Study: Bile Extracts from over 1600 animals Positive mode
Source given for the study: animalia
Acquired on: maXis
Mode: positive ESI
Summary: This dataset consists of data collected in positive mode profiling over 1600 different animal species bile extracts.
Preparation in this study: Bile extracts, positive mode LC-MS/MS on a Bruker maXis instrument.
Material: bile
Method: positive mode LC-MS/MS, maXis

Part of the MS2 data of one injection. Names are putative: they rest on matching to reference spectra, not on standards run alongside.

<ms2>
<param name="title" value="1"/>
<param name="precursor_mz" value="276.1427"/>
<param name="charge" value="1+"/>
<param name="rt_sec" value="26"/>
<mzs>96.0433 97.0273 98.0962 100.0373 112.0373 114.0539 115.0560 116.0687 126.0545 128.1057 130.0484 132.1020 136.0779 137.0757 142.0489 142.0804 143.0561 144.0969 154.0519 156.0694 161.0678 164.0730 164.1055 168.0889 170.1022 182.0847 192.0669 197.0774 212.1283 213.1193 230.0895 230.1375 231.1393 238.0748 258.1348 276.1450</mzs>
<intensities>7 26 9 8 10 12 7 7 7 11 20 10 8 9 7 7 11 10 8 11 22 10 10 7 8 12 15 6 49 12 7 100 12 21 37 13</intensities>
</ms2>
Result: Tentative composition C12H22NO6+. Likely class: Carboxylic acids and derivatives. Estimated probability 0.80.
Fragment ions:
  96.0433 = C5H6NO+
  97.0273 = C5H5O2+
  98.0962 = C6H12N+
  100.0373 = C4H6NO2+
  112.0373 = C5H6NO2+
  114.0539 = C5H8NO2+
  116.0687 = C5H10NO2+
  126.0545 = C6H8NO2+
  128.1057 = C7H14NO+
  130.0484 = C5H8NO3+
  132.1020 = C6H14NO2+
  142.0489 = C6H8NO3+
  164.1055 = C10H14NO+
  192.0669 = C10H10NO3+
  212.1283 = C11H18NO3+
  230.1375 = C11H20NO4+
  258.1348 = C12H20NO5+

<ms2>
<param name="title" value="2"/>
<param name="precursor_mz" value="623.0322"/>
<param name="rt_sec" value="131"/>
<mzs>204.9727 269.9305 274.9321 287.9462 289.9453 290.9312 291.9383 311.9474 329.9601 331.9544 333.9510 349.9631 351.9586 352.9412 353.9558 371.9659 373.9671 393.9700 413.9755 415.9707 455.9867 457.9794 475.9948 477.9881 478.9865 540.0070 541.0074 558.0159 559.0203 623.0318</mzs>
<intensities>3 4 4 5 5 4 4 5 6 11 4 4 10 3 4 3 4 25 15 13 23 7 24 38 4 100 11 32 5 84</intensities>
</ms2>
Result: Not annotated.

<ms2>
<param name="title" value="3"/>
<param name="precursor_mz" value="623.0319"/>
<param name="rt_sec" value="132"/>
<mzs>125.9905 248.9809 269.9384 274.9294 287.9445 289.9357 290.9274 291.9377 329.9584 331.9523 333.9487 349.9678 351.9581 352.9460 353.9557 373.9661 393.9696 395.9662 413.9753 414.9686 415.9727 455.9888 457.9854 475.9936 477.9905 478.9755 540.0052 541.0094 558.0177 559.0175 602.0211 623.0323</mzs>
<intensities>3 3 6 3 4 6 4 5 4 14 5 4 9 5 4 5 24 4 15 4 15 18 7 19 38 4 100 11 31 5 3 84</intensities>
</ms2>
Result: No confident match or formula.

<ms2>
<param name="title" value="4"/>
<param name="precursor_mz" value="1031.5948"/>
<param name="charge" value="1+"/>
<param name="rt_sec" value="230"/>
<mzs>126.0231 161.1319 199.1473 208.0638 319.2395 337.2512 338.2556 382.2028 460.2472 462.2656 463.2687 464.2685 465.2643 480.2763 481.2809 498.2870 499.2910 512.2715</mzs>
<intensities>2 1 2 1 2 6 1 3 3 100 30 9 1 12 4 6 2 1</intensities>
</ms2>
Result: The ion is C52H91N2O14S2+. Likely class: Steroids and steroid derivatives. Estimated probability 1.00.
Structure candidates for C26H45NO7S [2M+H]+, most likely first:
  Taurocholic acid, CC(CCC(=O)NCCS(=O)(=O)O)C1CCC2C3C(O)CC4CC(O)CCC4(C)C3CC(O)C12C (0.30)
  CC1CC(O)CC2CC(O)C3C(CC(O)C4(C)C(C(C)CCC(=O)NCCS(=O)(=O)O)CCC34)C12 (0.03)
  something else (0.67)

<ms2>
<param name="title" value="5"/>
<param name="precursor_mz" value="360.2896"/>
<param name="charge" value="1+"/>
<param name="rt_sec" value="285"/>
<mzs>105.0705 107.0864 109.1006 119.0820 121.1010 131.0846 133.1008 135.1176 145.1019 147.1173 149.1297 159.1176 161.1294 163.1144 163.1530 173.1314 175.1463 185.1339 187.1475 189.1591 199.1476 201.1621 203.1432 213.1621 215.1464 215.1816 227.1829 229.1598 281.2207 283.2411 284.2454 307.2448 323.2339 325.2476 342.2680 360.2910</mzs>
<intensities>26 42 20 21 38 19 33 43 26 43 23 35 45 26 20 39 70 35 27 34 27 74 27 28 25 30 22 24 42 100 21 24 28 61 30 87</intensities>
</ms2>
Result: The ion is C23H38NO2+. Estimated probability 0.97.
Structure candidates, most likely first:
  CC(=O)OC1CCC2(C)C(=CCC3C2CCC2(C)C(C(C)N)CCC32)C1 as [M+H]+ (0.07)
  CCC1CCC2C3CC=C4CC(OC(C)=O)C(N)CC4(C)C3CCC12C as [M+H]+ (0.07)
  C=CC1=CCC2C3CCC4CC(OC(C)=O)CCC4(C)C3CCC12C as [M+NH4]+ (0.06)
  CC(=O)NC1CCC2(C)C(CCC3C2CCC2(C)C(C(C)=O)CCC32)C1 as [M+H]+ (0.03)
  something else (0.77)
Fragment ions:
  105.0705 = C8H9+
  107.0864 = C8H11+
  109.1006 = C8H13+
  121.1010 = C9H13+
  131.0846 = C10H11+
  133.1008 = C10H13+
  135.1176 = C10H15+
  145.1019 = C11H13+
  147.1173 = C11H15+
  159.1176 = C12H15+
  173.1314 = C13H17+
  175.1463 = C13H19+
  185.1339 = C14H17+
  187.1475 = C14H19+
  199.1476 = C15H19+
  201.1621 = C15H21+
  203.1432 = C14H19O+
  213.1621 = C16H21+
  229.1598 = C16H21O+
  283.2411 = C21H31+
  307.2448 = C23H31+
  360.2910 = precursor

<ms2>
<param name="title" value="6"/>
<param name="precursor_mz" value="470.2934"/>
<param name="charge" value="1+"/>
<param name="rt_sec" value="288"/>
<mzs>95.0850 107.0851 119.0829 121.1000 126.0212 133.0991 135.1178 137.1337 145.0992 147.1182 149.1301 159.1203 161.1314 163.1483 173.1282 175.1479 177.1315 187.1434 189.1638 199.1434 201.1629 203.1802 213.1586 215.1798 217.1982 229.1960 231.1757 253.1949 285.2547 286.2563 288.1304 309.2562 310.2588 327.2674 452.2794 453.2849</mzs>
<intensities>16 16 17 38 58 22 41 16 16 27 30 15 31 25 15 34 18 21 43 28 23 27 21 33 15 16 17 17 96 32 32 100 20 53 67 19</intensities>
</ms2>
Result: Level 3: related to the [M+H-H2O]+ ion of a known compound, CC(CC(=O)NCCS(=O)(=O)O)C1CCC2C3C(O)CC4CC(O)CCC4(C)C3CCC12C, with +H2 (+2.0157 Da). That gives C25H44NO5S+. Most simply two more hydrogens (a reduced form), position undetermined. Treat the relationship as a lead only.
Fragment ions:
  95.0850 = C7H11+
  107.0851 = C8H11+
  121.1000 = C9H13+
  126.0212 = C2H8NO3S+
  133.0991 = C10H13+
  135.1178 = C10H15+
  137.1337 = C10H17+
  145.0992 = C11H13+
  159.1203 = C9H19S+
  161.1314 = C12H17+
  163.1483 = C12H19+
  175.1479 = C13H19+
  177.1315 = C9H21OS+
  189.1638 = C14H21+
  201.1629 = C15H21+
  215.1798 = C16H23+
  217.1982 = C13H29S+
  285.2547 = C21H33+
  309.2562 = C23H33+
  452.2794 = C25H42NO4S+

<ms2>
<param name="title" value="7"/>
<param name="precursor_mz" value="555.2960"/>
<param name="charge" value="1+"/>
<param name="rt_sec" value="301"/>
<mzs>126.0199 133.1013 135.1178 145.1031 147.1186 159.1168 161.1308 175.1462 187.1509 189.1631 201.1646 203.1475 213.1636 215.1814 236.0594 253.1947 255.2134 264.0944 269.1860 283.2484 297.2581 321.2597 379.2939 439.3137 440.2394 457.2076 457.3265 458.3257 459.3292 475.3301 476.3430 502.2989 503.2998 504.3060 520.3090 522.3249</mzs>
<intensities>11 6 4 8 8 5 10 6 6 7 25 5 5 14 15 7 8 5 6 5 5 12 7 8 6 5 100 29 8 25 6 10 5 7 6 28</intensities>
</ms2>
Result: C27H48NaO8S+; most likely C27H48O8S as [M+Na]+. No structure assigned. Likely class: Steroids and steroid derivatives. Estimated probability 0.93.
Fragment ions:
  133.1013 = C10H13+
  135.1178 = C10H15+
  145.1031 = C8H17S+
  147.1186 = C8H19S+
  159.1168 = C12H15+
  187.1509 = C11H23S+
  203.1475 = C11H23OS+
  213.1636 = C16H21+
  255.2134 = C16H31S+
  269.1860 = C17H26NaO+
  457.3265 = C27H46NaO4+
  475.3301 = C25H47O8+

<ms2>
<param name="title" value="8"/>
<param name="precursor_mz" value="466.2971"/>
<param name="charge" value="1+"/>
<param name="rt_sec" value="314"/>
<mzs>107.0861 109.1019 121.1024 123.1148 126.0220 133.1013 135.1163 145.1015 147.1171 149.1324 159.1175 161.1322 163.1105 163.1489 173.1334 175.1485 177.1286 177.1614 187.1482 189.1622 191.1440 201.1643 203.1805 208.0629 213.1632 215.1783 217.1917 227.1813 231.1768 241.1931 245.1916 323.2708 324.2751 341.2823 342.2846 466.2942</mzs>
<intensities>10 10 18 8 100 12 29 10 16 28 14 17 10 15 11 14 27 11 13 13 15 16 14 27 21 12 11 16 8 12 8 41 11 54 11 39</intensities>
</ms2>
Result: The ion is C26H44NO4S+. Likely class: Steroids and steroid derivatives. Estimated probability 1.00.
Fragment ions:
  107.0861 = C8H11+
  109.1019 = C8H13+
  121.1024 = C9H13+
  123.1148 = C9H15+
  126.0220 = C2H8NO3S+
  133.1013 = C10H13+
  135.1163 = C10H15+
  145.1015 = C11H13+
  147.1171 = C11H15+
  149.1324 = C11H17+
  159.1175 = C12H15+
  161.1322 = C12H17+
  163.1105 = C11H15O+
  163.1489 = C12H19+
  173.1334 = C13H17+
  175.1485 = C13H19+
  177.1614 = C13H21+
  187.1482 = C14H19+
  189.1622 = C14H21+
  201.1643 = C15H21+
  208.0629 = C7H14NO4S+
  213.1632 = C16H21+
  215.1783 = C16H23+
  231.1768 = C13H27OS+
  241.1931 = C18H25+
  323.2708 = C24H35+
  341.2823 = C24H37O+
  466.2942 = precursor

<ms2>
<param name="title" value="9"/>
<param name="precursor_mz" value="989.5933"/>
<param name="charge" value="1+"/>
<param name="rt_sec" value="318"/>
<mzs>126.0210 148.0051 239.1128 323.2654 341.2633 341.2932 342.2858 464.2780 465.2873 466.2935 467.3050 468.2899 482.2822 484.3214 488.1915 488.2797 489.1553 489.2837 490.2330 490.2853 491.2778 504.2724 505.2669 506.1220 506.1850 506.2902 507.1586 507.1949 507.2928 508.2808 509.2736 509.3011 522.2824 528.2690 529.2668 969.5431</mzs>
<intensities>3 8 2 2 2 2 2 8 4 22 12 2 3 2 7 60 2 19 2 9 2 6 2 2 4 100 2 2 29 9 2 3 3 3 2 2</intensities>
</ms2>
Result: The ion is C52H90N2NaO10S2+. Estimated probability 1.00.

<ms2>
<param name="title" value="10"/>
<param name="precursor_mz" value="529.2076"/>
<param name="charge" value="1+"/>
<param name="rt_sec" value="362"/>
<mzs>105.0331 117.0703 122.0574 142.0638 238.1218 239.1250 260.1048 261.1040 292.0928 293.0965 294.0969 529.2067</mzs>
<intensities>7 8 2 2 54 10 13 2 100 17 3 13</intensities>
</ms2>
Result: [M+Na]+ of C32H30N2O4. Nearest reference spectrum Asperphenamate, O=C(NC(COC(=O)C(Cc1ccccc1)NC(=O)c1ccccc1)Cc1ccccc1)c1ccccc1; the fit is partial, so an isomer is as likely.
Fragment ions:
  105.0331 = C7H5O+
  117.0703 = C9H9+
  122.0574 = C5H9NNaO+
  529.2067 = precursor

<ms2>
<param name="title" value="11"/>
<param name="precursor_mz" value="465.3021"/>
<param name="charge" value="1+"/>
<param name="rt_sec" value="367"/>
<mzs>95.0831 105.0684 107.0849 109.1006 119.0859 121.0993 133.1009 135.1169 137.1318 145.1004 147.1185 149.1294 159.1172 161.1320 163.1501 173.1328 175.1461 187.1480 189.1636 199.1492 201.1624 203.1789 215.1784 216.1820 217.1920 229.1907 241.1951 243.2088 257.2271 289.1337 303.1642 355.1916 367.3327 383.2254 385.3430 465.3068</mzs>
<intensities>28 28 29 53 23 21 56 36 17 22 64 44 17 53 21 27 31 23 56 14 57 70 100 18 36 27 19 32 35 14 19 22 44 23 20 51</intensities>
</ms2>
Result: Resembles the [M+H-H2O]+ spectrum of 26-Hydroxycholesterol (CC(CO)CCCC(C)C1CCC2C3CC=C4CC(O)CCC4(C)C3CCC12C, m/z 385.3465); the precursor differs by +O3S. That gives C27H45O4S+. Suggests sulfate added. The formula is firmer than the structure.
Fragment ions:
  105.0684 = C8H9+
  107.0849 = C8H11+
  109.1006 = C8H13+
  119.0859 = C9H11+
  121.0993 = C9H13+
  133.1009 = C10H13+
  135.1169 = C10H15+
  137.1318 = C10H17+
  145.1004 = C11H13+
  147.1185 = C8H19S+
  159.1172 = C12H15+
  161.1320 = C12H17+
  173.1328 = C13H17+
  175.1461 = C13H19+
  187.1480 = C14H19+
  189.1636 = C14H21+
  201.1624 = C15H21+
  203.1789 = C15H23+
  215.1784 = C16H23+
  243.2088 = C18H27+
  303.1642 = C15H27O4S+
  355.1916 = C19H31O4S+
  383.2254 = C21H35O4S+
  385.3430 = C27H45O+
  465.3068 = precursor

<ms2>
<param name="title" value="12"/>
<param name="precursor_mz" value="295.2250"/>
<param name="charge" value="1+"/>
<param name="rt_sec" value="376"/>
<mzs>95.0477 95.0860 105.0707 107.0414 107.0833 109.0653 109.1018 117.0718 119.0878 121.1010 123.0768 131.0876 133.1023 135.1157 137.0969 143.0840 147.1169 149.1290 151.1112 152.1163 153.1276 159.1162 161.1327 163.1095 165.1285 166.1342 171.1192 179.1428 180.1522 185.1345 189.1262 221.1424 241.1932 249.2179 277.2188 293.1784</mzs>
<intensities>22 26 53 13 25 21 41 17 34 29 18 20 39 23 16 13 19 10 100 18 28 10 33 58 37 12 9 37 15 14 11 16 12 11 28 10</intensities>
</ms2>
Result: The ion is C18H31O3+. Estimated probability 1.00.
Fragment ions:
  95.0477 = C6H7O+
  95.0860 = C7H11+
  105.0707 = C8H9+
  109.0653 = C7H9O+
  109.1018 = C8H13+
  121.1010 = C9H13+
  133.1023 = C10H13+
  135.1157 = C10H15+
  137.0969 = C9H13O+
  143.0840 = C11H11+
  147.1169 = C11H15+
  151.1112 = C10H15O+
  153.1276 = C10H17O+
  159.1162 = C12H15+
  161.1327 = C12H17+
  163.1095 = C11H15O+
  165.1285 = C11H17O+
  179.1428 = C12H19O+
  241.1932 = C18H25+
  249.2179 = C17H29O+
  277.2188 = C18H29O2+

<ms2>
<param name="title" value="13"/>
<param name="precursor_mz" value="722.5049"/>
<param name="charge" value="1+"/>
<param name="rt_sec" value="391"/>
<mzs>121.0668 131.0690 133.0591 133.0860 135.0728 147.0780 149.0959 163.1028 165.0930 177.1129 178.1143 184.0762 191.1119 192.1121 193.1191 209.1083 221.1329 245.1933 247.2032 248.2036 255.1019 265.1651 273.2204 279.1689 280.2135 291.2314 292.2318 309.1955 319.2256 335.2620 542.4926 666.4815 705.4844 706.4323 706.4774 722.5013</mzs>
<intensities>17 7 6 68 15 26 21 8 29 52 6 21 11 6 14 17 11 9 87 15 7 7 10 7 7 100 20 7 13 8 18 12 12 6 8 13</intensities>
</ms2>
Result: The ion is C37H72NO12+. Estimated probability 0.97.
Fragment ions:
  131.0690 = C6H11O3+
  133.0860 = C6H13O3+
  149.0959 = C10H13O+
  177.1129 = C8H17O4+
  184.0762 = C12H10NO+
  221.1329 = C17H17+
  247.2032 = C17H27O+
  255.1019 = C16H15O3+
  265.1651 = C12H25O6+
  273.2204 = C19H29O+
  280.2135 = C13H30NO5+
  291.2314 = C19H31O2+
  319.2256 = C20H31O3+
  542.4926 = C36H64NO2+
  666.4815 = C34H68NO11+
  705.4844 = C37H69O12+
  706.4774 = C36H68NO12+
  722.5013 = precursor

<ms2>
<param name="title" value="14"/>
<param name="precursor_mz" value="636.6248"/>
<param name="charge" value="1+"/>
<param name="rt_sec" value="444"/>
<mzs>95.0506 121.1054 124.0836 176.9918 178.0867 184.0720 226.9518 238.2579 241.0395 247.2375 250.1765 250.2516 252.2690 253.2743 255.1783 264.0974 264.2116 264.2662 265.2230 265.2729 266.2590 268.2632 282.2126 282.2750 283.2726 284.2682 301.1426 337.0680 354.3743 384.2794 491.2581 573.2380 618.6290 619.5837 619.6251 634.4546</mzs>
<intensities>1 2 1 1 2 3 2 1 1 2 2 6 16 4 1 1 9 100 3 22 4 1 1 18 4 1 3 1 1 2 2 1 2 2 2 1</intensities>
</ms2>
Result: ceramide; Cer 18:1;O2/23:0; C41H81NO3; [M+H]+.
Fragment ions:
  250.2516 = C17H32N+
  252.2690 = C17H34N+
  264.2662 = C18H34N+

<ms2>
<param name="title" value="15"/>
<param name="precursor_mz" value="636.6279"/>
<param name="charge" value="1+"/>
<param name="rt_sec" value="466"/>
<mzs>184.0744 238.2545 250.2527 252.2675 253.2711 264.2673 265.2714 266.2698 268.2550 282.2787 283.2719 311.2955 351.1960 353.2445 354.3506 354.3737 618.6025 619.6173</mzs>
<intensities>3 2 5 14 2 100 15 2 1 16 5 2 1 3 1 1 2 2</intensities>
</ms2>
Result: Head-group and chain ions give ceramide: Cer 18:1;O2/23:0, C41H81NO3, [M+H]+.
Fragment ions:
  250.2527 = C17H32N+
  252.2675 = C17H34N+
  264.2673 = C18H34N+
  282.2787 = C18H36NO+

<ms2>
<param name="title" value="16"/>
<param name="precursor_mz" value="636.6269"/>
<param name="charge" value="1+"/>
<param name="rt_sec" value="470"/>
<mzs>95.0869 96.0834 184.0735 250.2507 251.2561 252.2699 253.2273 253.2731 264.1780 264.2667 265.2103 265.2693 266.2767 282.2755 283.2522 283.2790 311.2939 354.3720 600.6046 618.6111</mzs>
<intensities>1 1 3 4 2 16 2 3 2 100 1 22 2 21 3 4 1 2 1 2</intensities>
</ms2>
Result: Level 3: Cer 18:1;O2/23:0 | C41H81NO3 | [M+H]+.
Fragment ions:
  250.2507 = C17H32N+
  252.2699 = C17H34N+
  264.2667 = C18H34N+
  282.2755 = C18H36NO+

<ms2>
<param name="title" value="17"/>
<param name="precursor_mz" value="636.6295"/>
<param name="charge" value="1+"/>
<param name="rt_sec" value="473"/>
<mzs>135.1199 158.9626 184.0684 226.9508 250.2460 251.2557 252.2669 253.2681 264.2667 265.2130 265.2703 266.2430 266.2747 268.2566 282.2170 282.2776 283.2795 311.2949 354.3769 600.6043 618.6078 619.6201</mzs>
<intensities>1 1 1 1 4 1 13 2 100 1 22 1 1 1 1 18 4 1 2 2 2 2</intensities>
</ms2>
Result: Level 3: Cer 18:1;O2/23:0 | C41H81NO3 | [M+H]+. Double-bond positions are not determined.
Fragment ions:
  252.2669 = C17H34N+
  264.2667 = C18H34N+
  282.2776 = C18H36NO+

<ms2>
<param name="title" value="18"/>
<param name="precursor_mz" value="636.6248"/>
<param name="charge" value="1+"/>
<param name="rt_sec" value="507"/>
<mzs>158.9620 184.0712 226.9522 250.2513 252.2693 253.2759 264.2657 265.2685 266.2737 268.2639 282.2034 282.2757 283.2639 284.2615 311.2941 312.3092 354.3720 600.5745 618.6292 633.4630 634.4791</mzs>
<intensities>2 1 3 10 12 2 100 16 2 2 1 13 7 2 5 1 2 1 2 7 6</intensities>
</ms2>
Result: [M+H]+ of Cer 18:1;O2/23:0, C41H81NO3 (rule-based lipid annotation).
Fragment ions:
  250.2513 = C17H32N+
  252.2693 = C17H34N+
  264.2657 = C18H34N+
  282.2757 = C18H36NO+
  283.2639 = C18H35O2+
  311.2941 = C20H39O2+
